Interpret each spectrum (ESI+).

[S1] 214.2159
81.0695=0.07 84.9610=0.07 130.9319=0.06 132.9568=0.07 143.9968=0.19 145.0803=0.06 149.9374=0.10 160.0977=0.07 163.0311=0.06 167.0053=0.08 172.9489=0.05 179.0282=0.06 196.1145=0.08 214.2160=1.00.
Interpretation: No annotation. tR 4.4 min.

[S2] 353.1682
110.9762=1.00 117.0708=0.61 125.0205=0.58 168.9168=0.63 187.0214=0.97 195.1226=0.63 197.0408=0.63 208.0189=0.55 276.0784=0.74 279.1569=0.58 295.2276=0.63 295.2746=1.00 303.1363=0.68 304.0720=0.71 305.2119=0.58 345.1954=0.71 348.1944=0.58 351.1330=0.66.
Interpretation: Unassigned. tR 3.2 min.

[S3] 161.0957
128.0594=0.09 129.0698=1.00(C10H9+ (loss of CH4O)) 130.0733=0.11 131.0853=0.18(C10H11+ (loss of CH2O)) 131.9722=0.05 161.0959=0.44(precursor).
Interpretation: Composition C11H13O+; not identified further. tR 2.7 min.

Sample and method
MS platform: maXis
Sample: run type: blank
Title: CalTech murine model autism study
